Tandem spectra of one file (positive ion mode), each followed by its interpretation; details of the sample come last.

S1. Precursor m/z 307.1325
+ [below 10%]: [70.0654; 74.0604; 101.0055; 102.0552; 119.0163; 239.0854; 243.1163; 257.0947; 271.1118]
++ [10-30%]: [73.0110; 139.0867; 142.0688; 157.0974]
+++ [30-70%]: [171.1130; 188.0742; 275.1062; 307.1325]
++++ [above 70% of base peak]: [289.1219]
C12H23N2O5S+; most likely C12H22N2O5S as [M+H]+. No structure assigned. (p = 0.96). It comes off at 0.5 min.
Assigned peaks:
- 70.0654 C4H8N+
- 73.0110 C3H5S+
- 74.0604 C3H8NO+
- 101.0055 C4H5OS+
- 102.0552 C4H8NO2+
- 119.0163 C4H7O2S+
- 139.0867 C7H11N2O+
- 142.0688 C7H12NS+
- 157.0974 C7H13N2O2+
- 171.1130 C8H15N2O2+
- 188.0742 C8H14NO2S+
- 239.0854 C11H15N2O2S+
- 243.1163 C11H19N2O2S+
- 271.1118 C12H19N2O3S+
- 275.1062 C11H19N2O4S+
- 289.1219 C12H21N2O4S+
- 307.1325 C12H23N2O5S+ (precursor)

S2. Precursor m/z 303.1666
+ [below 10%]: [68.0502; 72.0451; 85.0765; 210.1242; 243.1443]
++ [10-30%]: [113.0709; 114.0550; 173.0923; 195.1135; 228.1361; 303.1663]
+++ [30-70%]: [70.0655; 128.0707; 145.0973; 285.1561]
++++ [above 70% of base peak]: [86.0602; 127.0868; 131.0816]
Ion formula C12H23N4O5+; adduct and structure open. (p = 1.00). It comes off at 0.6 min.
Assigned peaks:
- 68.0502 C4H6N+
- 70.0655 C4H8N+
- 72.0451 C3H6NO+
- 85.0765 C4H9N2+
- 86.0602 C4H8NO+
- 113.0709 C5H9N2O+
- 114.0550 C5H8NO2+
- 127.0868 C6H11N2O+
- 128.0707 C6H10NO2+
- 131.0816 C5H11N2O2+
- 145.0973 C6H13N2O2+
- 173.0923 C7H13N2O3+
- 195.1135 C10H15N2O2+
- 210.1242 C10H16N3O2+
- 285.1561 C12H21N4O4+
- 303.1663 C12H23N4O5+ (precursor)

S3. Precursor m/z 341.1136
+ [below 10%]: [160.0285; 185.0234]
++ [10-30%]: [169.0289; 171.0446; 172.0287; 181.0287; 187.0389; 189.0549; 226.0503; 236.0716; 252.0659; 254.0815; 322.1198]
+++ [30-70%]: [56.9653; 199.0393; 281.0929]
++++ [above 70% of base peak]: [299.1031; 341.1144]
The ion is best explained as C18H17N2O5+. It comes off at 0.6 min.
Assigned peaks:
- 171.0446 C11H7O2+
- 187.0389 C11H7O3+
- 189.0549 C11H9O3+
- 199.0393 C12H7O3+
- 226.0503 C13H8NO3+
- 236.0716 C15H10NO2+
- 252.0659 C15H10NO3+
- 254.0815 C15H12NO3+
- 281.0929 C16H13N2O3+
- 299.1031 C16H15N2O4+
- 341.1144 C18H17N2O5+ (precursor)

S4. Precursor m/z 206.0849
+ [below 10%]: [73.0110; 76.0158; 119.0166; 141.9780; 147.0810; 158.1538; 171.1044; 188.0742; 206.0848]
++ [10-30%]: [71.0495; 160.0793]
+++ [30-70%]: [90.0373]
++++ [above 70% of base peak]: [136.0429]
C8H16NO3S+; most likely C8H15NO3S as [M+H]+. No structure assigned. Class: Carboxylic acids and derivatives. (p = 0.97). It comes off at 2.3 min.
Ranked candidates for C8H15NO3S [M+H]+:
- 2-(butanoylamino)-4-sulfanylbutanoic acid, CCCC(=O)NC(CCS)C(=O)O 0.43
- 2-(2-methylpropanoylamino)-4-sulfanylbutanoic acid, CC(C)C(=O)NC(CCS)C(=O)O 0.36
- other 0.21
Assigned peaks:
- 71.0495 C4H7O+
- 73.0110 C3H5S+
- 90.0373 C3H8NS+
- 119.0166 C4H7O2S+
- 136.0429 C4H10NO2S+
- 160.0793 C7H14NOS+
- 188.0742 C8H14NO2S+
- 206.0848 C8H16NO3S+ (precursor)

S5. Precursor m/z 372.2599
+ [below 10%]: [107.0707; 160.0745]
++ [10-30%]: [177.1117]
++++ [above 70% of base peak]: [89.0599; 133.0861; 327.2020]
C16H38NO8+; most likely C16H34O8 as [M+NH4]+. No structure assigned. (p = 0.94). It comes off at 2.3 min.
Ranked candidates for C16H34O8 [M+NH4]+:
- CCOCCOCCOCCOCCOCCOCCOCCO 0.20
- other 0.80
Assigned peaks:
- 89.0599 C4H9O2+
- 107.0707 C4H11O3+
- 133.0861 C6H13O3+
- 177.1117 C8H17O4+
- 327.2020 C14H31O8+

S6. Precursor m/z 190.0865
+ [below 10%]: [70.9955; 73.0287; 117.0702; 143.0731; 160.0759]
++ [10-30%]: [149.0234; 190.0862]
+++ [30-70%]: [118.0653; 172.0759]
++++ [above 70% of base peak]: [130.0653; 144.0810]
C11H12NO2+; most likely C11H11NO2 as [M+H]+. No structure assigned. (p = 0.91). It comes off at 2.7 min.
Ranked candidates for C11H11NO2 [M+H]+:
- 2-hydroxy-3-(1H-indol-3-yl)propanal, O=CC(O)Cc1c[nH]c2ccccc12 0.14
- 2-hydroxy-3-(1H-indol-2-yl)propanal, O=CC(O)Cc1cc2ccccc2[nH]1 0.05
- other 0.81
Assigned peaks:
- 73.0287 C3H5O2+
- 118.0653 C8H8N+
- 130.0653 C9H8N+
- 144.0810 C10H10N+
- 160.0759 C10H10NO+
- 172.0759 C11H10NO+
- 190.0862 C11H12NO2+ (precursor)

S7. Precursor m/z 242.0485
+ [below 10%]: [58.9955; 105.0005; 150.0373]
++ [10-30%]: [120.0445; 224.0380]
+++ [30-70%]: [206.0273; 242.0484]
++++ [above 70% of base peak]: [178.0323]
C10H12NO4S+; most likely C10H11NO4S as [M+H]+. No structure assigned. (p = 0.98). It comes off at 2.8 min.
Ranked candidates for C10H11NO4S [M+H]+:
- O=C(O)c1ccccc1NC(CS)C(=O)O (in silico) 0.08
- Oc1ccccc1C1=NC(O)(C(O)O)CS1 (in silico) 0.04
- other 0.88
Assigned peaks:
- 120.0445 C7H6NO+
- 178.0323 C9H8NOS+
- 206.0273 C10H8NO2S+
- 224.0380 C10H10NO3S+
- 242.0484 C10H12NO4S+ (precursor)

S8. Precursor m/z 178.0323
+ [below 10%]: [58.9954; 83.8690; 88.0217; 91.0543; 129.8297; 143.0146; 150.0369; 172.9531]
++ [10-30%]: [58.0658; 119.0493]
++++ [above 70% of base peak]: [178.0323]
Tentative composition C9H8NOS+. This ion alone may not settle the call. (p = 0.75). It comes off at 3.3 min.
Assigned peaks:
- 58.9954 C2H3S+
- 91.0543 C7H7+
- 119.0493 C8H7O+
- 150.0369 C8H8NS+
- 178.0323 C9H8NOS+ (precursor)

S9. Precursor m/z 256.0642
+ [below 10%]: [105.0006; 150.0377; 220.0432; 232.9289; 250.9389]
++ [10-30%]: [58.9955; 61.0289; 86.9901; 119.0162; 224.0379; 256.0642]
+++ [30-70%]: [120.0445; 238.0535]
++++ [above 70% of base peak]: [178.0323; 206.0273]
C11H14NO4S+; most likely C11H13NO4S as [M+H]+. No structure assigned. (p = 0.98). It comes off at 3.4 min.
Assigned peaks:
- 58.9955 C2H3S+
- 61.0289 C2H5O2+
- 86.9901 C3H3OS+
- 119.0162 C4H7O2S+
- 120.0445 C7H6NO+
- 178.0323 C9H8NOS+
- 206.0273 C10H8NO2S+
- 224.0379 C10H10NO3S+
- 238.0535 C11H12NO3S+
- 256.0642 C11H14NO4S+ (precursor)

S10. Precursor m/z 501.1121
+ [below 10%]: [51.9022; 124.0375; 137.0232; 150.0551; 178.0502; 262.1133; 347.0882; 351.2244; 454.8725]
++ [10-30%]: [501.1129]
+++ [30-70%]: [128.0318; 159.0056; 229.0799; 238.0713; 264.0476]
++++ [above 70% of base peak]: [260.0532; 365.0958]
C21H22N2NaO11+; most likely C21H22N2O11 as [M+Na]+. No structure assigned. This ion alone may not settle the call. (p = 0.93). It comes off at 3.5 min.
Assigned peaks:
- 124.0375 C4H7NNaO2+
- 128.0318 C3H7NNaO3+
- 137.0232 C7H5O3+
- 150.0551 C8H8NO2+
- 159.0056 C7H4NaO3+
- 178.0502 C9H8NO3+
- 229.0799 C7H14N2NaO5+
- 238.0713 C11H12NO5+
- 260.0532 C11H11NNaO5+
- 264.0476 C10H11NNaO6+
- 347.0882 C16H15N2O7+
- 365.0958 C14H18N2NaO8+
- 501.1129 C21H22N2NaO11+ (precursor)

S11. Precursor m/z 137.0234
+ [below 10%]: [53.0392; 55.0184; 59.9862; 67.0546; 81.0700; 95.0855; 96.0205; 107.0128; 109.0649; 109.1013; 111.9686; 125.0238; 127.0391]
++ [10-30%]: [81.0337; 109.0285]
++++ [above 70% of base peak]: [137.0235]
Ion formula C7H5O3+; adduct and structure open. (p = 1.00). It comes off at 3.5 min.
Assigned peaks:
- 53.0392 C4H5+
- 55.0184 C3H3O+
- 81.0337 C5H5O+
- 109.0285 C6H5O2+
- 137.0235 C7H5O3+ (precursor)

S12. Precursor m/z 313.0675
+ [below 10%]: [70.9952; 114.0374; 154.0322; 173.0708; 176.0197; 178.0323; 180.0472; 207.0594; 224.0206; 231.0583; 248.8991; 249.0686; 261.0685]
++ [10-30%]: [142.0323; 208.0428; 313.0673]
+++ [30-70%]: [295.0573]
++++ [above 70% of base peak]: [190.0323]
C13H17N2O3S2+; most likely C13H16N2O3S2 as [M+H]+. No structure assigned. (p = 0.99). It comes off at 3.6 min.
Ranked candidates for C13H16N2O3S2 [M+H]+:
- Oc1ccccc1C1=NC(C2NC(C(O)O)CS2)CS1 (in silico) 0.18
- other 0.82
Assigned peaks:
- 70.9952 C3H3S+
- 114.0374 C5H8NS+
- 142.0323 C6H8NOS+
- 173.0708 C10H9N2O+
- 176.0197 C6H10NOS2+
- 190.0323 C10H8NOS+
- 208.0428 C10H10NO2S+
- 295.0573 C13H15N2O2S2+
- 313.0673 C13H17N2O3S2+ (precursor)

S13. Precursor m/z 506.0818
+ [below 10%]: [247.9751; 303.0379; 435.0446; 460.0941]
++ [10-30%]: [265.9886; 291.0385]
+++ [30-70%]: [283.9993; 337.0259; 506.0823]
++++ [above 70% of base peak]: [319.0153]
Unknown. It comes off at 3.6 min.

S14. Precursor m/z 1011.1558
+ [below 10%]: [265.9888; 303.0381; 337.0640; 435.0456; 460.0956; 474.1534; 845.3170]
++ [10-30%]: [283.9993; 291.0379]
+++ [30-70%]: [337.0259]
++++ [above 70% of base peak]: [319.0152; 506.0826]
No annotation. It comes off at 3.6 min.

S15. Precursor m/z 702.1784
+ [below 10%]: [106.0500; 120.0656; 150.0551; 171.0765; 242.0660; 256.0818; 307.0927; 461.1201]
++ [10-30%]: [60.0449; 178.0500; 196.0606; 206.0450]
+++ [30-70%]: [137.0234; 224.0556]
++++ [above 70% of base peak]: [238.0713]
Ion formula C31H32N3O16+; adduct and structure open. (p = 0.97). It comes off at 4.0 min.
Assigned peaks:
- 60.0449 C2H6NO+
- 137.0234 C7H5O3+
- 150.0551 C8H8NO2+
- 171.0765 C7H11N2O3+
- 178.0500 C9H8NO3+
- 196.0606 C9H10NO4+
- 206.0450 C10H8NO4+
- 224.0556 C10H10NO5+
- 238.0713 C11H12NO5+
- 242.0660 C10H12NO6+

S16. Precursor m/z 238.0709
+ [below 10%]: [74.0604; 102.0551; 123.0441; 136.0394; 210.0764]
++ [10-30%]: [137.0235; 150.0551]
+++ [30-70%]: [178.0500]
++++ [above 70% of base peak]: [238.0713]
C11H12NO5+; most likely C11H11NO5 as [M+H]+. No structure assigned. (p = 0.93). It comes off at 4.0 min.
Ranked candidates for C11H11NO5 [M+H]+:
- COC(=O)C1COC(c2cccc(O)c2O)=N1 (in silico) 0.10
- COC(=O)C1COC(c2ccc(O)cc2O)=N1 (in silico) 0.03
- other 0.87
Assigned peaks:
- 74.0604 C3H8NO+
- 102.0551 C4H8NO2+
- 123.0441 C7H7O2+
- 136.0394 C7H6NO2+
- 137.0235 C7H5O3+
- 150.0551 C8H8NO2+
- 178.0500 C9H8NO3+
- 210.0764 C10H12NO4+
- 238.0713 C11H12NO5+ (precursor)

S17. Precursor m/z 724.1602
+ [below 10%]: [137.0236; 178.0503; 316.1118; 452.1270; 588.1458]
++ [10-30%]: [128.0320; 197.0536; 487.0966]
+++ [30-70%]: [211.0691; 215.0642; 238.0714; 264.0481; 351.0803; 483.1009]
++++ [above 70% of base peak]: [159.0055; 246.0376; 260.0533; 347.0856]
C31H31N3NaO16+; most likely C31H31N3O16 as [M+Na]+. No structure assigned. (p = 0.99). It comes off at 4.0 min.
Ranked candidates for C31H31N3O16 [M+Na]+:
- COC(=O)C(COC(=O)C(COC(=O)C(CO)NC(=O)c1cccc(O)c1O)NC(=O)c1cccc(O)c1O)NC(=O)c1cccc(O)c1O (in silico) 0.09
- CC(OC(=O)C(COC(=O)C(CO)NC(=O)c1cccc(O)c1O)NC(=O)c1cccc(O)c1O)C(NC(=O)c1cccc(O)c1O)C(=O)O (in silico) 0.03
- other 0.88
Assigned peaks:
- 128.0320 C3H7NNaO3+
- 137.0236 C7H5O3+
- 159.0055 C7H4NaO3+
- 178.0503 C9H8NO3+
- 197.0536 C6H10N2NaO4+
- 211.0691 C7H12N2NaO4+
- 215.0642 C6H12N2NaO5+
- 238.0714 C11H12NO5+
- 246.0376 C10H9NNaO5+
- 260.0533 C11H11NNaO5+
- 264.0481 C10H11NNaO6+
- 483.1009 C21H20N2NaO10+
- 487.0966 C20H20N2NaO11+

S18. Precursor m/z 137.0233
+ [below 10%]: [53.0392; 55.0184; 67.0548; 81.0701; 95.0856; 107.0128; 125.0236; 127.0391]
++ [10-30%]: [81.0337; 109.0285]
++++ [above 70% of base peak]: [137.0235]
Ion formula C7H5O3+; adduct and structure open. (p = 1.00). It comes off at 4.0 min.
Assigned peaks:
- 53.0392 C4H5+
- 55.0184 C3H3O+
- 81.0337 C5H5O+
- 109.0285 C6H5O2+
- 137.0235 C7H5O3+ (precursor)

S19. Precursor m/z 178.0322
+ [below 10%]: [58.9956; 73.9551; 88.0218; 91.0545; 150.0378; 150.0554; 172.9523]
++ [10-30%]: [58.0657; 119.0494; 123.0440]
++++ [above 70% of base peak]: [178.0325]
Ion formula C9H8NOS+; adduct and structure open. May be an in-source fragment. (p = 0.96). It comes off at 4.1 min.
Assigned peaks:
- 58.9956 C2H3S+
- 91.0545 C7H7+
- 119.0494 C8H7O+
- 150.0378 C8H8NS+
- 178.0325 C9H8NOS+ (precursor)

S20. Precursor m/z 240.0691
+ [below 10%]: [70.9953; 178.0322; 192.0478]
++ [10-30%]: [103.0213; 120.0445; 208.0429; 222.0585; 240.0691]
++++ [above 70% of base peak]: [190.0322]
C11H14NO3S+; most likely C11H13NO3S as [M+H]+. No structure assigned. (p = 0.97). It comes off at 4.1 min.
Ranked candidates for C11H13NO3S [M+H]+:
- COC(O)C1CSC(c2ccccc2O)=N1 (in silico) 0.09
- COCC1(O)CSC(c2ccccc2O)=N1 (in silico) 0.04
- COC1(CO)CSC(c2ccccc2O)=N1 (in silico) 0.03
- COC1SC(c2ccccc2O)=NC1CO (in silico) 0.03
- other 0.81
Assigned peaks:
- 70.9953 C3H3S+
- 103.0213 C4H7OS+
- 120.0445 C7H6NO+
- 178.0322 C9H8NOS+
- 190.0322 C10H8NOS+
- 208.0429 C10H10NO2S+
- 222.0585 C11H12NO2S+
- 240.0691 C11H14NO3S+ (precursor)

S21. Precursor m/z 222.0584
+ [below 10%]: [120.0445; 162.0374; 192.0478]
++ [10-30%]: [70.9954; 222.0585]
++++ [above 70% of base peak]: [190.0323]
Ion formula C11H12NO2S+; adduct and structure open. (p = 1.00). It comes off at 4.1 min.
Assigned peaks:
- 70.9954 C3H3S+
- 190.0323 C10H8NOS+
- 222.0585 C11H12NO2S+ (precursor)

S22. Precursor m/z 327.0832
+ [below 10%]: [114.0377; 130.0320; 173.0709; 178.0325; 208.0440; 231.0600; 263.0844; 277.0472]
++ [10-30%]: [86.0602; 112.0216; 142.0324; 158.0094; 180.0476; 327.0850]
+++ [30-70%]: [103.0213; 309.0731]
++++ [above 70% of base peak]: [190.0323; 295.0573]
C14H19N2O3S2+; most likely C14H18N2O3S2 as [M+H]+. No structure assigned. (p = 1.00). It comes off at 4.1 min.
Ranked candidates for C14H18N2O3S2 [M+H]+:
- COC(O)C1CSC(C2CSC(c3ccccc3O)=N2)N1 (in silico) 0.20
- other 0.80
Assigned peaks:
- 86.0602 C4H8NO+
- 103.0213 C4H7OS+
- 112.0216 C5H6NS+
- 114.0377 C5H8NS+
- 130.0320 C5H8NOS+
- 142.0324 C6H8NOS+
- 158.0094 C6H8NS2+
- 173.0709 C10H9N2O+
- 178.0325 C9H8NOS+
- 180.0476 C9H10NOS+
- 190.0323 C10H8NOS+
- 208.0440 C10H10NO2S+
- 231.0600 C12H11N2OS+
- 263.0844 C13H15N2O2S+
- 277.0472 C13H13N2OS2+
- 295.0573 C13H15N2O2S2+
- 309.0731 C14H17N2O2S2+
- 327.0850 C14H19N2O3S2+ (precursor)

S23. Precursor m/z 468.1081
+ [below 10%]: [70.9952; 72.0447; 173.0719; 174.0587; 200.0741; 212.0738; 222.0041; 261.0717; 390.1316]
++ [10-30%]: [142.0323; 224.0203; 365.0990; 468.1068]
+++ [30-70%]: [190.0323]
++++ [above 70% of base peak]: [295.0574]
C20H26N3O4S3+; most likely C20H25N3O4S3 as [M+H]+. No structure assigned. (p = 0.93). It comes off at 4.1 min.
Ranked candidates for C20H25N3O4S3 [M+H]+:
- CC(C)(C1=NC(C(=O)O)CS1)C(O)C1CSC(C2CSC(c3ccccc3O)=N2)N1 (in silico) 0.13
- CC(C1=NC(C)(C(=O)O)CS1)C(O)C1CSC(C2CSC(c3ccccc3O)=N2)N1 (in silico) 0.06
- COC(=O)C1(C)CSC(CC(O)C2CSC(C3CSC(c4ccccc4O)=N3)N2)=N1 (in silico) 0.04
- other 0.77
Assigned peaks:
- 142.0323 C6H8NOS+
- 190.0323 C10H8NOS+
- 212.0738 C10H14NO2S+
- 224.0203 C10H10NOS2+
- 295.0574 C13H15N2O2S2+
- 365.0990 C17H21N2O3S2+
- 468.1068 C20H26N3O4S3+ (precursor)

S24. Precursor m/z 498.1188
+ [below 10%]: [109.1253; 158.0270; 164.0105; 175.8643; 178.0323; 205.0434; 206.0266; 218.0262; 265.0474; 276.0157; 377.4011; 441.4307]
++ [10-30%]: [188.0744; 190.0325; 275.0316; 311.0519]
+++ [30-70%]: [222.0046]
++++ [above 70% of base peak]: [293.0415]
C21H28N3O5S3+; most likely C21H27N3O5S3 as [M+H]+. No structure assigned. Class: Carboxylic acids and derivatives. (p = 0.97). It comes off at 4.4 min.
Assigned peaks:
- 158.0270 C6H8NO2S+
- 178.0323 C9H8NOS+
- 188.0744 C8H14NO2S+
- 190.0325 C10H8NOS+
- 205.0434 C10H9N2OS+
- 222.0046 C10H8NOS2+
- 275.0316 C13H11N2OS2+
- 276.0157 C13H10NO2S2+
- 293.0415 C13H13N2O2S2+
- 311.0519 C13H15N2O3S2+

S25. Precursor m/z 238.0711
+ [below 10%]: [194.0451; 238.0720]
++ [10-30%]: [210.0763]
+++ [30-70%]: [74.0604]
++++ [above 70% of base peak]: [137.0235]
Tentative composition C11H12NO5+. (p = 0.63). It comes off at 4.4 min.
Ranked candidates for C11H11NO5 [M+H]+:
- CC1OC(c2cccc(O)c2O)=NC1C(=O)O 0.07
- CC1OC(=O)C1NC(=O)c1cccc(O)c1O 0.04
- other 0.89
Assigned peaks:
- 74.0604 C3H8NO+
- 137.0235 C7H5O3+
- 210.0763 C10H12NO4+
- 238.0720 C11H12NO5+ (precursor)

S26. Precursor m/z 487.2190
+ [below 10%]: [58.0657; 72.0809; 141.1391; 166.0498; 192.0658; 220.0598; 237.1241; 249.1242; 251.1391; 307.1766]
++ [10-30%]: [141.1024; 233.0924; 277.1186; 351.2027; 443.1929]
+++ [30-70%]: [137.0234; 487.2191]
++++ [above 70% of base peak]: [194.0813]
C24H31N4O7+; most likely C24H30N4O7 as [M+H]+. No structure assigned. Class: Benzene and substituted derivatives. (p = 0.96). It comes off at 4.4 min.
Ranked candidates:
- CC1OC(c2cccc(O)c2O)=NC1C(=O)NCCCNCCCNC(=O)c1cccc(O)c1O as [M+H]+ (in silico) 0.19
- CC(O)C(NC(=O)c1cccc(O)c1O)C(=O)NCCCNCCCNC(=O)c1cccc(O)c1O as [M+H-H2O]+ 0.06
- other 0.75
Assigned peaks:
- 137.0234 C7H5O3+
- 141.1024 C7H13N2O+
- 192.0658 C10H10NO3+
- 194.0813 C10H12NO3+
- 233.0924 C12H13N2O3+
- 237.1241 C12H17N2O3+
- 249.1242 C13H17N2O3+
- 251.1391 C13H19N2O3+
- 277.1186 C14H17N2O4+
- 351.2027 C17H27N4O4+
- 443.1929 C22H27N4O6+
- 487.2191 C24H31N4O7+ (precursor)

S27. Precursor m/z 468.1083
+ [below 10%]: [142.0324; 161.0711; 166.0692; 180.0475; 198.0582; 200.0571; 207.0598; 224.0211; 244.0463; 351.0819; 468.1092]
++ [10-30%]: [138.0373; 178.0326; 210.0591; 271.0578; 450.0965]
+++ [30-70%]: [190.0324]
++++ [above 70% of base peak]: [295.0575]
C20H26N3O4S3+; most likely C20H25N3O4S3 as [M+H]+. No structure assigned. Class: Carboxylic acids and derivatives. (p = 0.96). It comes off at 4.5 min.
Assigned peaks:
- 138.0373 C7H8NS+
- 142.0324 C6H8NOS+
- 161.0711 C9H9N2O+
- 166.0692 C9H12NS+
- 178.0326 C9H8NOS+
- 180.0475 C9H10NOS+
- 190.0324 C10H8NOS+
- 198.0582 C9H12NO2S+
- 200.0571 C9H14NS2+
- 207.0598 C10H11N2OS+
- 210.0591 C10H12NO2S+
- 224.0211 C10H10NOS2+
- 244.0463 C10H14NO2S2+
- 295.0575 C13H15N2O2S2+
- 450.0965 C20H24N3O3S3+
- 468.1092 C20H26N3O4S3+ (precursor)

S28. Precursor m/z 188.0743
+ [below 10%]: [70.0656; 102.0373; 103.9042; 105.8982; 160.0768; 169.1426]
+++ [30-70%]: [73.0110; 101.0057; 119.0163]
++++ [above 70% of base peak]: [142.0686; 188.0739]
Ion formula C8H14NO2S+; adduct and structure open. (p = 1.00). It comes off at 4.6 min.
Assigned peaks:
- 70.0656 C4H8N+
- 73.0110 C3H5S+
- 101.0057 C4H5OS+
- 119.0163 C4H7O2S+
- 142.0686 C7H12NS+
- 188.0739 C8H14NO2S+ (precursor)

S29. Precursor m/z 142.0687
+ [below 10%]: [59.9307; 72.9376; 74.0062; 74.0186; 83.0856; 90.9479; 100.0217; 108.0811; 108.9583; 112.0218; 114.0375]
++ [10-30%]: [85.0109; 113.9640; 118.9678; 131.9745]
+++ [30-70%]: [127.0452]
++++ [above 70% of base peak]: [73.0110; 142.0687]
Ion formula C7H12NS+; adduct and structure open. May be an in-source fragment. (p = 1.00). It comes off at 4.6 min.
Assigned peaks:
- 73.0110 C3H5S+
- 85.0109 C4H5S+
- 100.0217 C4H6NS+
- 114.0375 C5H8NS+
- 142.0687 C7H12NS+ (precursor)

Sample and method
Mass spectrometer: Q Exactive
Preparation in this study: Methanol extraction of cultures; C18 reversed-phase UHPLC, Thermo Q Exactive, positive polarity data-dependent LC-MS/MS.
Run type: standard
Study: Cheese culture extracts 20190516
